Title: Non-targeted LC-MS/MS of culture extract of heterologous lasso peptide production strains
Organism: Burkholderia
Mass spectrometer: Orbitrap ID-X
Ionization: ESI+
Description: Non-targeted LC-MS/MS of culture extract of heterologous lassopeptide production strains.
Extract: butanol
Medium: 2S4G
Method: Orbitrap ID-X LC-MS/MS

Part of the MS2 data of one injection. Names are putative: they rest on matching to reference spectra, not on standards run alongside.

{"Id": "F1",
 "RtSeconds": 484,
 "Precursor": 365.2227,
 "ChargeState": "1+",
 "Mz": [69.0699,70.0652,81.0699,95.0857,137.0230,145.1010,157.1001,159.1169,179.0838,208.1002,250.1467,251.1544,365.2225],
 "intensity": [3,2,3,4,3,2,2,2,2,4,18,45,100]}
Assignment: Ion formula C23H29N2O2+; adduct and structure open.
Peak assignments: 365.2225 precursor | 251.1544 C17H19N2+ | 250.1467 C17H18N2+• | 159.1169 C12H15+ | 145.1010 C11H13+ | 95.0857 C7H11+ | 81.0699 C6H9+ | 70.0652 C4H8N+ | 69.0699 C5H9+

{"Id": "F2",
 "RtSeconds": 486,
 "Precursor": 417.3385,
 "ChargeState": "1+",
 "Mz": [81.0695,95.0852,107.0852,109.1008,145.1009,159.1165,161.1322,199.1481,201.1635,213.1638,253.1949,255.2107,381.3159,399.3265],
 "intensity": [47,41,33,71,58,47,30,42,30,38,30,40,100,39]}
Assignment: Ion formula C27H45O3+; adduct and structure open.
Peak assignments: 399.3265 C27H43O2+ (loss of H2O) | 381.3159 C27H41O+ (loss of 2 H2O) | 255.2107 C19H27+ | 213.1638 C16H21+ | 201.1635 C15H21+ | 199.1481 C15H19+ | 161.1322 C12H17+ | 159.1165 C12H15+ | 145.1009 C11H13+ | 109.1008 C8H13+ | 107.0852 C8H11+ | 95.0852 C7H11+ | 81.0695 C6H9+

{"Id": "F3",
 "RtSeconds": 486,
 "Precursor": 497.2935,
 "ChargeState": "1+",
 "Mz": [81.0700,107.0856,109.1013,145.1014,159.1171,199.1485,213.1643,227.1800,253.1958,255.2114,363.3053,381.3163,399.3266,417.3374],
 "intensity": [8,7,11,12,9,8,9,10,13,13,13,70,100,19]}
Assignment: 5b-Cyprinol sulfate, CC(CCCC(CO)COS(=O)(=O)O)C1CCC2C3C(O)CC4CC(O)CCC4(C)C3CC(O)C12C or a close isomer (C27H48O8S, [M+H-2H2O]+). Class: Steroids and steroid derivatives.
Peak assignments: 417.3374 C27H45O3+ (loss of SO3) | 399.3266 C27H43O2+ (loss of H2O4S) | 255.2114 C19H27+ | 253.1958 C19H25+ | 227.1800 C17H23+ | 213.1643 C16H21+ | 199.1485 C15H19+ | 159.1171 C12H15+ | 145.1014 C11H13+ | 109.1013 C8H13+ | 107.0856 C8H11+ | 81.0700 C6H9+
Ranked candidates for C27H48O8S [M+H-2H2O]+: CC(CCCC(C)(O)COS(=O)(=O)O)C1CCC2C3C(O)CC4CC(O)CCC4(C)C3CC(O)C12C (0.07) | 5b-Cyprinol sulfate, CC(CCCC(CO)COS(=O)(=O)O)C1CCC2C3C(O)CC4CC(O)CCC4(C)C3CC(O)C12C (0.07) | other (0.86)

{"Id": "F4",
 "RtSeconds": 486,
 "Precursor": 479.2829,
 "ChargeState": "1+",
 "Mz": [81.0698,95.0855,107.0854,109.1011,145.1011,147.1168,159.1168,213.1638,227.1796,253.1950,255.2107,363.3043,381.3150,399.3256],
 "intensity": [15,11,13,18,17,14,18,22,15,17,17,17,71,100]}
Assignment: Ion formula C27H43O5S+; adduct and structure open. Class: Steroids and steroid derivatives.
Peak assignments: 399.3256 C27H43O2+ (loss of SO3) | 381.3150 C27H41O+ (loss of H2O4S) | 255.2107 C19H27+ | 253.1950 C19H25+ | 227.1796 C17H23+ | 213.1638 C16H21+ | 159.1168 C12H15+ | 147.1168 C11H15+ | 145.1011 C11H13+ | 109.1011 C8H13+ | 107.0854 C8H11+ | 95.0855 C7H11+ | 81.0698 C6H9+

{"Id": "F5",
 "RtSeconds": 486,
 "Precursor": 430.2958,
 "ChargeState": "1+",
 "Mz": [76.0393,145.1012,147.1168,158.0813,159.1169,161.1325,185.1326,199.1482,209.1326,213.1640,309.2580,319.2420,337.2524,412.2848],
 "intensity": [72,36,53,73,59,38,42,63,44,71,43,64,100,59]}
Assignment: Ion formula C26H40NO4+; adduct and structure open.
Peak assignments: 412.2848 C26H38NO3+ (loss of H2O) | 337.2524 C24H33O+ (loss of C2H7NO3) | 319.2420 C24H31+ | 309.2580 C23H33+ | 213.1640 C16H21+ | 209.1326 C16H17+ | 199.1482 C15H19+ | 185.1326 C14H17+ | 161.1325 C12H17+ | 159.1169 C12H15+ | 158.0813 C7H12NO3+ | 147.1168 C11H15+ | 145.1012 C11H13+ | 76.0393 C2H6NO2+

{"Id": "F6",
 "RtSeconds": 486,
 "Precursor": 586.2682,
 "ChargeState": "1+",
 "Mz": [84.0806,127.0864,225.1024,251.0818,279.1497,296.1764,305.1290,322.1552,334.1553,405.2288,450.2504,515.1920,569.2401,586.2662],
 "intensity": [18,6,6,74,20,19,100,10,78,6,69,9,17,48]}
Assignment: Likely formula C32H35N5O6 ([M+H]+, ion C32H36N5O6+).
Peak assignments: 586.2662 precursor | 569.2401 C32H33N4O6+ (loss of NH3) | 515.1920 C28H27N4O6+ (loss of C4H9N) | 450.2504 C25H32N5O3+ | 334.1553 C20H20N3O2+ | 322.1552 C19H20N3O2+ | 305.1290 C19H17N2O2+ | 296.1764 C18H22N3O+ | 279.1497 C18H19N2O+ | 251.0818 C15H11N2O2+ | 225.1024 C14H13N2O+ | 127.0864 C6H11N2O+ | 84.0806 C5H10N+

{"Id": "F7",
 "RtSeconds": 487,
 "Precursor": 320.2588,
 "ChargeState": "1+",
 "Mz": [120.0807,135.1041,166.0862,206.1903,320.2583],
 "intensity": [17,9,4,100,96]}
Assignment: Likely formula C20H34NO2 ([M]+, ion C20H34NO2+).
Peak assignments: 320.2583 precursor | 206.1903 C14H24N+ | 166.0862 C9H12NO2+ | 120.0807 C8H10N+

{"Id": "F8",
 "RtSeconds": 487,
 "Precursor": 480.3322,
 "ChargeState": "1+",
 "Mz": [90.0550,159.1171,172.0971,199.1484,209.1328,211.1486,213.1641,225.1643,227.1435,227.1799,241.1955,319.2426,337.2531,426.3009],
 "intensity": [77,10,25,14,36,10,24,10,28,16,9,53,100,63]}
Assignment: C27H45NO6, seen as [M+H]+. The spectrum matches Ala-CA, CC(NC(=O)CCC(C)C1CCC2C3C(O)CC4CC(O)CCC4(C)C3CC(O)C12C)C(=O)O (MSI level 2).
Peak assignments: 426.3009 C27H40NO3+ (loss of 3 H2O) | 337.2531 C24H33O+ | 319.2426 C24H31+ | 241.1955 C18H25+ | 227.1799 C17H23+ | 227.1435 C16H19O+ | 225.1643 C17H21+ | 213.1641 C16H21+ | 211.1486 C16H19+ | 209.1328 C16H17+ | 199.1484 C15H19+ | 172.0971 C8H14NO3+ (piece *C(C)CCC(=O)NC(C)C(=O)O) | 159.1171 C12H15+ | 90.0550 C3H8NO2+

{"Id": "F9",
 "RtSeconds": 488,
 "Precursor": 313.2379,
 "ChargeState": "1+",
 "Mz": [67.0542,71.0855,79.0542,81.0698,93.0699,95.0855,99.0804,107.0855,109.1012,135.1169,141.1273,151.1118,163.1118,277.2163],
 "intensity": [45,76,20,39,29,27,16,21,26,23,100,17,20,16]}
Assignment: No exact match. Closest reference: FA 18:3;O ([M+H]+ 295.2268), shifted by +18.0106 (+H2O). Ion formula C18H33O4+. Reads as water added: a hydrated form, or a less dehydrated ion of the same compound. The link is tentative.
Peak assignments: 277.2163 C18H29O2+ (loss of 2 H2O) | 163.1118 C11H15O+ | 151.1118 C10H15O+ | 141.1273 C9H17O+ | 135.1169 C10H15+ | 109.1012 C8H13+ | 107.0855 C8H11+ | 99.0804 C6H11O+ | 95.0855 C7H11+ | 93.0699 C7H9+ | 81.0698 C6H9+ | 79.0542 C6H7+ | 71.0855 C5H11+ | 67.0542 C5H7+

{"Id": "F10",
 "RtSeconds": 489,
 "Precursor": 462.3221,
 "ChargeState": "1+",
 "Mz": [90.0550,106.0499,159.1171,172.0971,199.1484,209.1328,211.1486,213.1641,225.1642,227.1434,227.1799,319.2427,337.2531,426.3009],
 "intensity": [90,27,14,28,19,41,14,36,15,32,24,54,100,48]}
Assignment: Ion formula C27H44NO5+; adduct and structure open.
Peak assignments: 426.3009 C27H40NO3+ (loss of 2 H2O) | 337.2531 C24H33O+ | 319.2427 C24H31+ | 227.1799 C17H23+ | 227.1434 C16H19O+ | 225.1642 C17H21+ | 213.1641 C16H21+ | 211.1486 C16H19+ | 209.1328 C16H17+ | 199.1484 C15H19+ | 172.0971 C8H14NO3+ | 159.1171 C12H15+ | 106.0499 C3H8NO3+ | 90.0550 C3H8NO2+

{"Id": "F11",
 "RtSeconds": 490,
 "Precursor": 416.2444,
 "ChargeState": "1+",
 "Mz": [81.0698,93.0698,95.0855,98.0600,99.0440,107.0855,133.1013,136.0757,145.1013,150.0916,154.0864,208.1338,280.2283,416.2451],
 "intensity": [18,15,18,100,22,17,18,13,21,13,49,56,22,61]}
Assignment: Tentative composition C24H34NO5+.
Peak assignments: 416.2451 precursor | 280.2283 C17H30NO2+ | 208.1338 C12H18NO2+ | 154.0864 C8H12NO2+ | 150.0916 C9H12NO+ | 145.1013 C11H13+ | 136.0757 C8H10NO+ | 133.1013 C10H13+ | 107.0855 C8H11+ | 99.0440 C5H7O2+ | 98.0600 C5H8NO+ | 95.0855 C7H11+ | 93.0698 C7H9+ | 81.0698 C6H9+

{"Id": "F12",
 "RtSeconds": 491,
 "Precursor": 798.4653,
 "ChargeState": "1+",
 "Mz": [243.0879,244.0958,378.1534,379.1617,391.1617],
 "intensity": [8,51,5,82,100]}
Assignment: Unknown.

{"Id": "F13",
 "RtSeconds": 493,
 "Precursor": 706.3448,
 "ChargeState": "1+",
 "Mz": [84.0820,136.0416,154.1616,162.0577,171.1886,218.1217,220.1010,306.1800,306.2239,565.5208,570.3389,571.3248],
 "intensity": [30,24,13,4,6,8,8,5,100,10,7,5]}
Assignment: Unassigned.

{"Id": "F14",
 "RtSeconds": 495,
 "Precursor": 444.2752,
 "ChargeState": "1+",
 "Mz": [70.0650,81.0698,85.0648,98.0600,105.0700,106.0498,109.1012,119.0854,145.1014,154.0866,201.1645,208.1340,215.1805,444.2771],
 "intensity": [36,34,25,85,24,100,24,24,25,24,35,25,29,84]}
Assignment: Ion formula C26H38NO5+; adduct and structure open.
Peak assignments: 444.2771 precursor | 215.1805 C16H23+ | 208.1340 C12H18NO2+ | 201.1645 C15H21+ | 154.0866 C8H12NO2+ | 145.1014 C11H13+ | 119.0854 C9H11+ | 109.1012 C8H13+ | 106.0498 C3H8NO3+ | 105.0700 C8H9+ | 98.0600 C5H8NO+ | 85.0648 C5H9O+ | 81.0698 C6H9+ | 70.0650 C4H8N+

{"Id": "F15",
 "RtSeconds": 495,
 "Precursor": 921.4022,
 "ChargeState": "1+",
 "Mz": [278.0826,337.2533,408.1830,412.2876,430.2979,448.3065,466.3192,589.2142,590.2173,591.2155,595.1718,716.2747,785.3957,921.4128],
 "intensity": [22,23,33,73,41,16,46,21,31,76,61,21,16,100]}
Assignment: No annotation.

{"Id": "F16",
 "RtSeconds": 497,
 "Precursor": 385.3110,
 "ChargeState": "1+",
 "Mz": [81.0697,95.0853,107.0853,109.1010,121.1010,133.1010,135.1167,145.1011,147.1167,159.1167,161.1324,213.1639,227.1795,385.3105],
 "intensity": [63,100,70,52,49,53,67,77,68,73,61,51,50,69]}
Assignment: Ion formula C26H41O2+; adduct and structure open. Class: Steroids and steroid derivatives.
Peak assignments: 385.3105 precursor | 227.1795 C17H23+ | 213.1639 C16H21+ | 161.1324 C12H17+ | 159.1167 C12H15+ | 147.1167 C11H15+ | 145.1011 C11H13+ | 135.1167 C10H15+ | 133.1010 C10H13+ | 121.1010 C9H13+ | 109.1010 C8H13+ | 107.0853 C8H11+ | 95.0853 C7H11+ | 81.0697 C6H9+

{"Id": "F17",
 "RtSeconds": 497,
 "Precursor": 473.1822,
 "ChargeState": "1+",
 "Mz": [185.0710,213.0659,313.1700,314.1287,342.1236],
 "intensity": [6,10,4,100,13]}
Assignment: Likely formula C26H24N4O5 ([M+H]+, ion C26H25N4O5+).
Peak assignments: 342.1236 C21H16N3O2+ | 314.1287 C20H16N3O+ | 313.1700 C22H21N2+ | 213.0659 C12H9N2O2+ | 185.0710 C11H9N2O+
Ranked candidates for C26H24N4O5 [M+H]+: O=C(NC(Cc1ccccc1)C(=O)N1CC(O)CC1C(=O)O)c1cc2c(cn1)[nH]c1ccccc12 (in silico) (0.11) | other (0.89)

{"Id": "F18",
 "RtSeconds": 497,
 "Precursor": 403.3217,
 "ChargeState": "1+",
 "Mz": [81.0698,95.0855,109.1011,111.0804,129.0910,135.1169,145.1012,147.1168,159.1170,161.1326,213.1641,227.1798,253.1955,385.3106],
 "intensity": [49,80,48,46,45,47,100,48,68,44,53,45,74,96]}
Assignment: Ion formula C26H43O3+; adduct and structure open. Class: Steroids and steroid derivatives.
Peak assignments: 385.3106 C26H41O2+ (loss of H2O) | 227.1798 C17H23+ | 213.1641 C16H21+ | 161.1326 C12H17+ | 159.1170 C12H15+ | 147.1168 C11H15+ | 145.1012 C11H13+ | 135.1169 C10H15+ | 129.0910 C7H13O2+ | 111.0804 C7H11O+ | 109.1011 C8H13+ | 95.0855 C7H11+ | 81.0698 C6H9+

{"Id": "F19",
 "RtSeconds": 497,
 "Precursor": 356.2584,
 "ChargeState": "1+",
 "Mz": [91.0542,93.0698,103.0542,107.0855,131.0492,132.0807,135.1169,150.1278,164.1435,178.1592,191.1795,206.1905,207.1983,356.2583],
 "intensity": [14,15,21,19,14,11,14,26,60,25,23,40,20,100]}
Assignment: Ion formula C23H34NO2+; adduct and structure open.
Peak assignments: 356.2583 precursor | 206.1905 C14H24N+ | 191.1795 C14H23+ | 178.1592 C12H20N+ | 164.1435 C11H18N+ | 150.1278 C10H16N+ | 135.1169 C10H15+ | 132.0807 C9H10N+ | 131.0492 C9H7O+ | 107.0855 C8H11+ | 103.0542 C8H7+ | 93.0698 C7H9+ | 91.0542 C7H7+

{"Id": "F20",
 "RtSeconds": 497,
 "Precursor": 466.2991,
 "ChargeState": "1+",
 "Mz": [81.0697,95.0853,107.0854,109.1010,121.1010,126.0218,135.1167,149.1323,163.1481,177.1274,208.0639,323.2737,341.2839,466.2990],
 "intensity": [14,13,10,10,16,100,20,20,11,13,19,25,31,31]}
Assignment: C26H45NO5S, seen as [M+H-H2O]+. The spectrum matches Taurolithocholic acid, CC(CCC(=O)NCCS(=O)(=O)O)C1CCC2C3CCC4CC(O)CCC4(C)C3CCC12C (MSI level 2).
Peak assignments: 466.2990 precursor | 341.2839 C24H37O+ | 323.2737 C24H35+ | 208.0639 C7H14NO4S+ (piece *C(C)CCC(=O)NCCS(=O)(=O)O) | 177.1274 C12H17O+ | 163.1481 C12H19+ | 149.1323 C11H17+ | 135.1167 C10H15+ | 126.0218 C2H8NO3S+ | 121.1010 C9H13+ | 109.1010 C8H13+ | 107.0854 C8H11+ | 95.0853 C7H11+ | 81.0697 C6H9+
